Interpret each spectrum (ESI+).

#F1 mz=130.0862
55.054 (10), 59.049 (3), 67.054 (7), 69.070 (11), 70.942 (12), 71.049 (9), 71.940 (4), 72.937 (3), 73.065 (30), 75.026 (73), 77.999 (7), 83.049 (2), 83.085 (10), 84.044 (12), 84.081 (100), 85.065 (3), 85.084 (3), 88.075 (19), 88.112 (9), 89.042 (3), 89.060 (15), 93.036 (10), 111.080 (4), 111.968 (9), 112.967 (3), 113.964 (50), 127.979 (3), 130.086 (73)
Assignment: C6H12NO2+; most likely C6H11NO2 as [M+H]+. No structure assigned. Estimated probability 0.97. Eluted at 399 s.
Fragment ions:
- 55.054 = C4H7+ loss of C2H5NO2
- 67.054 = C5H7+ loss of CH5NO2
- 69.070 = C5H9+ loss of CH3NO2
- 71.049 = C4H7O+ loss of C2H5NO
- 73.065 = C4H9O+ loss of C2H3NO
- 84.044 = C4H6NO+ loss of C2H6O
- 84.081 = C5H10N+ loss of CH2O2
- 88.075 = C4H10NO+ loss of C2H2O
- 89.060 = C4H9O2+ loss of C2H3N
- 130.086 = C6H12NO2+ precursor

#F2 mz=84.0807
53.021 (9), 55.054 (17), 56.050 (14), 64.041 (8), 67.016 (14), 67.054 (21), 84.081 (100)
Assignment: Composition C5H10N+; not identified further. Estimated probability 1.00. Eluted at 400 s.
Fragment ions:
- 55.054 = C4H7+ loss of CH3N
- 56.050 = C3H6N+ loss of C2H4
- 67.054 = C5H7+ loss of NH3
- 84.081 = C5H10N+ precursor

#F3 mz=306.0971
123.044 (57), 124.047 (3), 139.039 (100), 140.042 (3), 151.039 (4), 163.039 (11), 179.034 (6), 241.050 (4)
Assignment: Composition C15H16NO6+; not identified further. Estimated probability 1.00. Eluted at 400 s.
Fragment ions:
- 123.044 = C7H7O2+ loss of C8H9NO4
- 139.039 = C7H7O3+ loss of C8H9NO3
- 151.039 = C8H7O3+ loss of C7H9NO3
- 163.039 = C9H7O3+ loss of C6H9NO3
- 179.034 = C9H7O4+ loss of C6H9NO2

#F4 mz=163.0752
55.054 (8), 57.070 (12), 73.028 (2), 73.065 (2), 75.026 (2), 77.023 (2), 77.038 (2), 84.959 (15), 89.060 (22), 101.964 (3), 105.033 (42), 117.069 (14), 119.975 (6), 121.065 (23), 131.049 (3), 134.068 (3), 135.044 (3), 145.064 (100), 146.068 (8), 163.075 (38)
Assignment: Composition C10H11O2+; not identified further. Estimated probability 1.00. Eluted at 401 s.
Fragment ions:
- 55.054 = C4H7+ loss of C6H4O2
- 105.033 = C7H5O+ loss of C3H6O
- 117.069 = C9H9+ loss of CH2O2
- 121.065 = C8H9O+ loss of C2H2O
- 145.064 = C10H9O+ loss of H2O
- 163.075 = C10H11O2+ precursor

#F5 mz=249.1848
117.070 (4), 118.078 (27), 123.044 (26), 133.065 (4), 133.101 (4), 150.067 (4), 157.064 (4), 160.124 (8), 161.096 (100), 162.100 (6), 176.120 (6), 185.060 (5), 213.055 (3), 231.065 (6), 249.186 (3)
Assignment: Composition C16H25O2+; not identified further. Possibly formed in the source. Estimated probability 0.99. Eluted at 401 s.
Fragment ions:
- 118.078 = C9H10+•
- 123.044 = C7H7O2+ loss of C9H18
- 161.096 = C11H13O+ loss of C5H12O
- 249.186 = C16H25O2+ precursor

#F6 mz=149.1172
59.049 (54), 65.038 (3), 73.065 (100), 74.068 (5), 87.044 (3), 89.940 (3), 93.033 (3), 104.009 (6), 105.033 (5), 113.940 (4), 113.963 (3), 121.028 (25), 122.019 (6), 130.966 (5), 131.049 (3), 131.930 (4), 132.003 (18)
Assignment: C7H17O3+; most likely C7H16O3 as [M+H]+. No structure assigned. Estimated probability 0.97. Eluted at 403 s.
Fragment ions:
- 59.049 = C3H7O+ loss of C4H10O2
- 73.065 = C4H9O+ loss of C3H8O2

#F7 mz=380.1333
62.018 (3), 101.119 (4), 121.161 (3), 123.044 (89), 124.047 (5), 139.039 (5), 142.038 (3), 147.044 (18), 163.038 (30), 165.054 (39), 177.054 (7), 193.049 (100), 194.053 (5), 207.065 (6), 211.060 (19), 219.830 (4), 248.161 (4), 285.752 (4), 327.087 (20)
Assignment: C18H22NO8+; most likely C18H18O8 as [M+NH4]+. No structure assigned. Likely class: Flavonoids. Estimated probability 0.98. Eluted at 404 s.
Fragment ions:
- 123.044 = C7H7O2+
- 139.039 = C7H7O3+
- 147.044 = C9H7O2+
- 163.038 = C9H7O3+
- 165.054 = C9H9O3+
- 177.054 = C10H9O3+
- 193.049 = C10H9O4+ loss of C8H13NO4
- 207.065 = C11H11O4+ loss of C7H11NO4
- 211.060 = C10H11O5+ loss of C8H11NO3
- 327.087 = C18H15O6+ loss of 2 H2O + NH3

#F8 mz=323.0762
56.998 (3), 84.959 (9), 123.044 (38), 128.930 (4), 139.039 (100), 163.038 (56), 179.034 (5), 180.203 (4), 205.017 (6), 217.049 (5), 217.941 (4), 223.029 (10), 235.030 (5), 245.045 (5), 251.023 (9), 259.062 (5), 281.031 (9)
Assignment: C15H15O8+; most likely C15H14O8 as [M+H]+. No structure assigned. Estimated probability 0.94. Eluted at 406 s.
Possible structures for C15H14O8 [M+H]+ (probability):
- O=C(O)CC1OC(=O)C=C1C1Oc2cc(O)cc(O)c2CC1O, p=0.13
- O=C1C=C(C2Oc3cc(O)cc(O)c3CC2O)CC(C(=O)O)O1, p=0.08
- Leucodelphinidin, Oc1cc(O)c2c(c1)OC(c1cc(O)c(O)c(O)c1)C(O)C2O, p=0.07
- something else, p=0.72
Fragment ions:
- 123.044 = C7H7O2+
- 139.039 = C7H7O3+ loss of C8H8O5
- 163.038 = C9H7O3+ loss of C6H8O5
- 179.034 = C9H7O4+ loss of C6H8O4
- 217.049 = C12H9O4+ loss of C3H6O4

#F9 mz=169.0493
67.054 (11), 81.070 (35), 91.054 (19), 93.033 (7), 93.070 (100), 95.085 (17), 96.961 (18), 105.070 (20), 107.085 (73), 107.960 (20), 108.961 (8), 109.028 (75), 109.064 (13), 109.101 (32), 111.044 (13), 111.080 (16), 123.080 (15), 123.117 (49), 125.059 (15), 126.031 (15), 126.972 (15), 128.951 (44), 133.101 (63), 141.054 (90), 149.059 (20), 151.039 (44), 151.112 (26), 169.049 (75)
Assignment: C8H9O4+; most likely C8H8O4 as [M+H]+. No structure assigned. Estimated probability 0.98. Eluted at 408 s.
Possible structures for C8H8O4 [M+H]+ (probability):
- 2,6-Dimethoxyquinone, COC1=CC(=O)C=C(OC)C1=O, p=0.16
- 2,5-Dimethoxy-1,4-benzoquinone, COC1=CC(=O)C(OC)=CC1=O, p=0.10
- 4,5-dimethoxycyclohexa-3,5-diene-1,2-dione, COC1=CC(=O)C(=O)C=C1OC, p=0.04
- 3,5-dimethoxycyclohexa-3,5-diene-1,2-dione, COC1=CC(=O)C(=O)C(OC)=C1, p=0.04
- something else, p=0.66
Fragment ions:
- 67.054 = C5H7+ loss of C3H2O4
- 81.070 = C6H9+ loss of C2O4
- 91.054 = C7H7+ loss of CH2O4
- 93.033 = C6H5O+ loss of C2H4O3
- 109.028 = C6H5O2+ loss of C2H4O2
- 111.044 = C6H7O2+ loss of C2H2O2
- 125.059 = C7H9O2+ loss of CO2
- 126.031 = C6H6O3+•
- 141.054 = C7H9O3+ loss of CO
- 151.039 = C8H7O3+ loss of H2O
- 169.049 = C8H9O4+ precursor

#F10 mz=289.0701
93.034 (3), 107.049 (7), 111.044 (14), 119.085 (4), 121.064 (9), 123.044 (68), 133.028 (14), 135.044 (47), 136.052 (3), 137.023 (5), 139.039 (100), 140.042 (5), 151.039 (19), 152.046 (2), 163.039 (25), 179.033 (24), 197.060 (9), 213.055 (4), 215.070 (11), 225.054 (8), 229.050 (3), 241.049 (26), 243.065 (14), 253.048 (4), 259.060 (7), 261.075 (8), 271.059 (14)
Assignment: C15H13O6+; most likely C15H12O6 as [M+H]+. No structure assigned. Estimated probability 0.96. Eluted at 409 s.
Fragment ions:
- 107.049 = C7H7O+ loss of C8H6O5
- 111.044 = C6H7O2+ loss of C9H6O4
- 121.064 = C8H9O+ loss of C7H4O5
- 123.044 = C7H7O2+ loss of C8H6O4
- 133.028 = C8H5O2+ loss of C7H8O4
- 135.044 = C8H7O2+ loss of C7H6O4
- 137.023 = C7H5O3+ loss of C8H8O3
- 139.039 = C7H7O3+ loss of C8H6O3
- 151.039 = C8H7O3+ loss of C7H6O3
- 163.039 = C9H7O3+ loss of C6H6O3
- 179.033 = C9H7O4+ loss of C6H6O2
- 197.060 = C13H9O2+ loss of C2H4O4
- 215.070 = C13H11O3+ loss of C2H2O3
- 225.054 = C14H9O3+ loss of CH2O2 + H2O
- 241.049 = C14H9O4+ loss of CH4O2
- 243.065 = C14H11O4+ loss of CH2O2
- 253.048 = C15H9O4+ loss of 2 H2O
- 259.060 = C14H11O5+ loss of CH2O
- 261.075 = C14H13O5+ loss of CO
- 271.059 = C15H11O5+ loss of H2O

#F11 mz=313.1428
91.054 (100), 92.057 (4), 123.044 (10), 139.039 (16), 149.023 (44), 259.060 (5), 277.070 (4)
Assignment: [M+H]+ of C19H20O4: Benzyl butyl phthalate, CCCCOC(=O)c1ccccc1C(=O)OCc1ccccc1, or an isomer much like it. Likely class: Benzene and substituted derivatives. Estimated probability 0.96. Eluted at 409 s.
Possible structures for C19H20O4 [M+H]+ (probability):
- Benzyl butyl phthalate, CCCCOC(=O)c1ccccc1C(=O)OCc1ccccc1, p=0.47
- something else, p=0.53
Fragment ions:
- 91.054 = C7H7+
- 123.044 = C7H7O2+ loss of C12H14O2
- 139.039 = C7H7O3+ loss of C12H14O
- 149.023 = C8H5O3+ loss of C11H16O

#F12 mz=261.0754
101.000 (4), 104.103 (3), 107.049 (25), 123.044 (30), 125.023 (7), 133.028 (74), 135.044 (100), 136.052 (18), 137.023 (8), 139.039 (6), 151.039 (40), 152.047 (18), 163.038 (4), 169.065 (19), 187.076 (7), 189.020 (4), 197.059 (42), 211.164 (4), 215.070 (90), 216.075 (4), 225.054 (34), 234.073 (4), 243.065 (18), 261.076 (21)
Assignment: C14H13O5+; most likely C14H12O5 as [M+H]+. No structure assigned. Estimated probability 0.97. Eluted at 410 s.
Possible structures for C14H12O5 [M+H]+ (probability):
- 5-[2-(3,4-dihydroxyphenyl)ethenyl]benzene-1,2,3-triol, Oc1ccc(C=Cc2cc(O)c(O)c(O)c2)cc1O, p=0.18
- 2-[(E)-2-(3,4-dihydroxyphenyl)ethenyl]benzene-1,3,5-triol, Oc1cc(O)c(C=Cc2ccc(O)c(O)c2)c(O)c1, p=0.03
- something else, p=0.79
Fragment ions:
- 107.049 = C7H7O+ loss of C7H6O4
- 123.044 = C7H7O2+ loss of C7H6O3
- 125.023 = C6H5O3+ loss of C8H8O2
- 133.028 = C8H5O2+ loss of C6H8O3
- 135.044 = C8H7O2+ loss of C6H6O3
- 136.052 = C8H8O2+•
- 137.023 = C7H5O3+ loss of C7H8O2
- 139.039 = C7H7O3+ loss of C7H6O2
- 151.039 = C8H7O3+ loss of C6H6O2
- 152.047 = C8H8O3+•
- 163.038 = C9H7O3+ loss of C5H6O2
- 169.065 = C12H9O+ loss of C2H4O4
- 187.076 = C12H11O2+ loss of C2H2O3
- 197.059 = C13H9O2+ loss of CH2O2 + H2O
- 215.070 = C13H11O3+ loss of CH2O2
- 225.054 = C14H9O3+ loss of 2 H2O
- 243.065 = C14H11O4+ loss of H2O
- 261.076 = C14H13O5+ precursor

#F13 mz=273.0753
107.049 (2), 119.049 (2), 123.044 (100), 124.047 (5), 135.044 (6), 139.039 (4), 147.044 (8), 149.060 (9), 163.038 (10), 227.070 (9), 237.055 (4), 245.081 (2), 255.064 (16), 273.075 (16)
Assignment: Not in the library, but it fragments like Melilitocarpan B (COc1ccc2c(c1O)OCC1c3ccc(O)cc3OC21) offset by -14.0157 = -CH2. Ion C15H13O5+, neutral C15H12O5. The link is tentative. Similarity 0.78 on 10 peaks. Eluted at 410 s.
Fragment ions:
- 123.044 = C7H7O2+ loss of C8H6O3
- 135.044 = C8H7O2+ loss of C7H6O3
- 139.039 = C7H7O3+ loss of C8H6O2
- 147.044 = C9H7O2+ loss of C6H6O3
- 163.038 = C9H7O3+ loss of C6H6O2
- 227.070 = C14H11O3+ loss of CH2O2
- 237.055 = C15H9O3+ loss of 2 H2O
- 245.081 = C14H13O4+ loss of CO
- 255.064 = C15H11O4+ loss of H2O
- 273.075 = C15H13O5+ precursor

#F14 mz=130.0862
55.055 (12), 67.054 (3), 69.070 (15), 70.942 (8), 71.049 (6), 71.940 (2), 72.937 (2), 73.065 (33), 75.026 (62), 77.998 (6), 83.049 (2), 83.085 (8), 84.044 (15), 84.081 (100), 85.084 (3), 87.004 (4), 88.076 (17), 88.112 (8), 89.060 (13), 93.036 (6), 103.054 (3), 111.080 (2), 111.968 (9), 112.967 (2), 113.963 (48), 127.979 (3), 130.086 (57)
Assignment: C6H12NO2+; most likely C6H11NO2 as [M+H]+. No structure assigned. Estimated probability 0.98. Eluted at 410 s.
Fragment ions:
- 55.055 = C4H7+ loss of C2H5NO2
- 69.070 = C5H9+ loss of CH3NO2
- 71.049 = C4H7O+ loss of C2H5NO
- 73.065 = C4H9O+ loss of C2H3NO
- 84.044 = C4H6NO+ loss of C2H6O
- 84.081 = C5H10N+ loss of CH2O2
- 88.076 = C4H10NO+ loss of C2H2O
- 89.060 = C4H9O2+ loss of C2H3N
- 130.086 = C6H12NO2+ precursor

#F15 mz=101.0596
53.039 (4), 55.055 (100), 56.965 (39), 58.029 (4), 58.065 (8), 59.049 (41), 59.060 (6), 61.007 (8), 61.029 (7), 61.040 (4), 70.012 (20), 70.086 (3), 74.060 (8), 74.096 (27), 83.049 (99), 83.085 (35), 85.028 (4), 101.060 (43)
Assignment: Composition C5H9O2+; not identified further. Possibly formed in the source. Estimated probability 1.00. Eluted at 411 s.
Fragment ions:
- 55.055 = C4H7+ loss of CH2O2
- 59.049 = C3H7O+ loss of C2H2O
- 61.029 = C2H5O2+ loss of C3H4
- 83.049 = C5H7O+ loss of H2O
- 101.060 = C5H9O2+ precursor

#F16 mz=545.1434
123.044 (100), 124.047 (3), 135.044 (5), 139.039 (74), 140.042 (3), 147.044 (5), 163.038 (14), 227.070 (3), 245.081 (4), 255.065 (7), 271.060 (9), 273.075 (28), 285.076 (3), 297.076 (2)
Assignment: Composition C30H25O10+; not identified further. Estimated probability 0.99. Eluted at 412 s.
Fragment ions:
- 123.044 = C7H7O2+
- 135.044 = C8H7O2+
- 139.039 = C7H7O3+
- 147.044 = C9H7O2+
- 163.038 = C9H7O3+
- 245.081 = C14H13O4+
- 255.065 = C15H11O4+
- 271.060 = C15H11O5+
- 273.075 = C15H13O5+

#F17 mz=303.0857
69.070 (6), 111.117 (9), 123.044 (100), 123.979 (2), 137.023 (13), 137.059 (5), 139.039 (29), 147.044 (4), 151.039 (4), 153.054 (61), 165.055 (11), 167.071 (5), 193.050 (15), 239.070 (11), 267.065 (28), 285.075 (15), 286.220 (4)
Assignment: C16H15O6+; most likely C16H14O6 as [M+H]+. No structure assigned. Estimated probability 0.96. Eluted at 412 s.
Fragment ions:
- 69.070 = C5H9+
- 123.044 = C7H7O2+ loss of C9H8O4
- 137.023 = C7H5O3+ loss of C9H10O3
- 137.059 = C8H9O2+ loss of C8H6O4
- 139.039 = C7H7O3+ loss of C9H8O3
- 151.039 = C8H7O3+ loss of C8H8O3
- 153.054 = C8H9O3+ loss of C8H6O3
- 165.055 = C9H9O3+ loss of C7H6O3
- 167.071 = C9H11O3+ loss of C7H4O3
- 193.050 = C10H9O4+ loss of C6H6O2
- 239.070 = C15H11O3+ loss of CH2O2 + H2O
- 267.065 = C16H11O4+ loss of 2 H2O
- 285.075 = C16H13O5+ loss of H2O

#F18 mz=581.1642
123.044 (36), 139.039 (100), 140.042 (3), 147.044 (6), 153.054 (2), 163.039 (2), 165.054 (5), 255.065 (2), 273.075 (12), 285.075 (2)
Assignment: Composition C30H29O12+; not identified further. Likely class: Flavonoids. Estimated probability 0.99. Eluted at 413 s.
Fragment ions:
- 123.044 = C7H7O2+
- 139.039 = C7H7O3+
- 147.044 = C9H7O2+
- 165.054 = C9H9O3+
- 273.075 = C15H13O5+

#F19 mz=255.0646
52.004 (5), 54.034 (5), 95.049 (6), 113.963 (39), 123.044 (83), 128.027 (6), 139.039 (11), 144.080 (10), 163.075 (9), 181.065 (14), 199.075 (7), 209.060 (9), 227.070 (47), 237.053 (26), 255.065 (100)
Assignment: Composition C15H11O4+; not identified further. Estimated probability 0.99. Eluted at 415 s.
Fragment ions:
- 123.044 = C7H7O2+ loss of C8H4O2
- 139.039 = C7H7O3+ loss of C8H4O
- 181.065 = C13H9O+ loss of C2H2O3
- 199.075 = C13H11O2+ loss of C2O2
- 209.060 = C14H9O2+ loss of CH2O2
- 227.070 = C14H11O3+ loss of CO
- 237.053 = C15H9O3+ loss of H2O
- 255.065 = C15H11O4+ precursor

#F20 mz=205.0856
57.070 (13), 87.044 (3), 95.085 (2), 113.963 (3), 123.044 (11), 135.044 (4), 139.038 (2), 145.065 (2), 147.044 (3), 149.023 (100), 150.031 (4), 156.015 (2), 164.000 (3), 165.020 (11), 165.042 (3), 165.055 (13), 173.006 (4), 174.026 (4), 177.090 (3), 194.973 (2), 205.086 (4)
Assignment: Composition C12H13O3+; not identified further. Possibly formed in the source. Estimated probability 0.98. Eluted at 415 s.
Fragment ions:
- 57.070 = C4H9+ loss of C8H4O3
- 123.044 = C7H7O2+ loss of C5H6O
- 149.023 = C8H5O3+ loss of C4H8
- 165.055 = C9H9O3+ loss of C3H4
- 205.086 = C12H13O3+ precursor

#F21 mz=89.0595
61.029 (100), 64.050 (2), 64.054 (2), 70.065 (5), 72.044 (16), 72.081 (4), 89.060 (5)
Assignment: Composition C4H9O2+; not identified further. Possibly formed in the source. Estimated probability 0.98. Eluted at 416 s.
Fragment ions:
- 61.029 = C2H5O2+ loss of C2H4
- 89.060 = C4H9O2+ precursor

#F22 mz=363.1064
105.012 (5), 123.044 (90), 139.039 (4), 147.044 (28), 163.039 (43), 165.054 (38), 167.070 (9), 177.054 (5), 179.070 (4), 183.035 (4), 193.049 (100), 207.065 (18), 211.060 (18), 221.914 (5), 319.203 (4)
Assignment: Composition C18H19O8+; not identified further. Estimated probability 1.00. Eluted at 417 s.
Fragment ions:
- 123.044 = C7H7O2+
- 139.039 = C7H7O3+
- 147.044 = C9H7O2+
- 163.039 = C9H7O3+
- 165.054 = C9H9O3+ loss of C9H10O5
- 167.070 = C9H11O3+ loss of C9H8O5
- 177.054 = C10H9O3+ loss of C8H10O5
- 193.049 = C10H9O4+ loss of C8H10O4
- 207.065 = C11H11O4+ loss of C7H8O4
- 211.060 = C10H11O5+ loss of C8H8O3

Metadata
Listed for the study as a whole: Aspergillaceae sp., Meruliaceae sp.
MS platform: Q Exactive Plus
Run details: extract: 50/50 methanol/water; material: unwetted wood shavings
Title: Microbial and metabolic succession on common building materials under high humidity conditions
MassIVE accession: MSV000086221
